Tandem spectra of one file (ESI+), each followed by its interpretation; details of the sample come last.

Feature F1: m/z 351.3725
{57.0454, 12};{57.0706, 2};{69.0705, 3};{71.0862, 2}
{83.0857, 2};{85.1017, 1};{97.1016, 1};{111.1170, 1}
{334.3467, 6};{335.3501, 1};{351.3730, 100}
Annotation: Likely formula C23H46N2 ([M+H]+, ion C23H47N2+). Estimated probability 0.79. RT = 29.9 min.
Annotated peaks: 351.3730 C23H47N2+ precursor; 334.3467 C23H44N+ loss of NH3; 111.1170 C8H15+; 97.1016 C7H13+; 85.1017 C6H13+; 83.0857 C6H11+; 71.0862 C5H11+; 69.0705 C5H9+; 57.0706 C4H9+; 57.0454 C2H5N2+

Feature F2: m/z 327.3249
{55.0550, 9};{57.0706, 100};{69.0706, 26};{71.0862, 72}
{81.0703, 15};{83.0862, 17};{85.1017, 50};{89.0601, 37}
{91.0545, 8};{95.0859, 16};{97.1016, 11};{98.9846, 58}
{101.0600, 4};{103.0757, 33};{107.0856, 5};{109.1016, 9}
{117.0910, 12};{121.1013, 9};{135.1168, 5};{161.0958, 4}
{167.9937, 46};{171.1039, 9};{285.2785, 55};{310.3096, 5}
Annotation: Likely formula C21H42O2 ([M+H]+, ion C21H43O2+). Estimated probability 0.98. RT = 29.9 min.
Annotated peaks: 285.2785 C18H37O2+ loss of C3H6; 135.1168 C10H15+ loss of C11H28O2; 121.1013 C9H13+; 117.0910 C6H13O2+; 109.1016 C8H13+; 107.0856 C8H11+; 103.0757 C5H11O2+; 101.0600 C5H9O2+; 97.1016 C7H13+; 95.0859 C7H11+; 85.1017 C6H13+; 83.0862 C6H11+; 81.0703 C6H9+; 71.0862 C5H11+; 69.0706 C5H9+; 57.0706 C4H9+; 55.0550 C4H7+

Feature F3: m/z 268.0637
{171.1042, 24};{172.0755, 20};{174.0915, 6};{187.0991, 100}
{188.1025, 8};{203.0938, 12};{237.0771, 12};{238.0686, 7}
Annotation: Likely formula C12H13NO4S ([M+H]+, ion C12H14NO4S+). Class: Naphthalenes. Estimated probability 0.94. RT = 29.9 min.
Annotated peaks: 174.0915 C11H12NO+ loss of CH2O3S; 172.0755 C11H10NO+ loss of CH4O3S

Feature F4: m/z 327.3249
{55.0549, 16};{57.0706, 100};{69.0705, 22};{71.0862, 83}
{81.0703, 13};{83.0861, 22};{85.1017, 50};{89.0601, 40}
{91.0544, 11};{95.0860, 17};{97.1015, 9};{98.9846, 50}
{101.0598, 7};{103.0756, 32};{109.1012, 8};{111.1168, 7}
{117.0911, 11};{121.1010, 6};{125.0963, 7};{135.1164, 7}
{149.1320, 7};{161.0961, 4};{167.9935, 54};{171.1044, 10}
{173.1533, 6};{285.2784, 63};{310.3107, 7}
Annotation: Likely formula C21H42O2 ([M+H]+, ion C21H43O2+). Estimated probability 0.98. RT = 29.9 min.
Annotated peaks: 285.2784 C18H37O2+ loss of C3H6; 173.1533 C10H21O2+ loss of C11H22; 149.1320 C11H17+ loss of C10H26O2; 135.1164 C10H15+ loss of C11H28O2; 125.0963 C8H13O+; 121.1010 C9H13+; 117.0911 C6H13O2+; 111.1168 C8H15+; 109.1012 C8H13+; 103.0756 C5H11O2+; 101.0598 C5H9O2+; 97.1015 C7H13+; 95.0860 C7H11+; 85.1017 C6H13+; 83.0861 C6H11+; 81.0703 C6H9+; 71.0862 C5H11+; 69.0705 C5H9+; 57.0706 C4H9+; 55.0549 C4H7+

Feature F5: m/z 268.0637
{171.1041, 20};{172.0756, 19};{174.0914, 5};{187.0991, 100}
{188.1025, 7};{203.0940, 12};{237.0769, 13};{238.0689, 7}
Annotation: Likely formula C12H13NO4S ([M+H]+, ion C12H14NO4S+). Class: Naphthalenes. Estimated probability 0.94. RT = 29.9 min.
Annotated peaks: 174.0914 C11H12NO+ loss of CH2O3S; 172.0756 C11H10NO+ loss of CH4O3S

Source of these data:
Source given for the study: environmental samples
Method: carbonyl derivatization
Study: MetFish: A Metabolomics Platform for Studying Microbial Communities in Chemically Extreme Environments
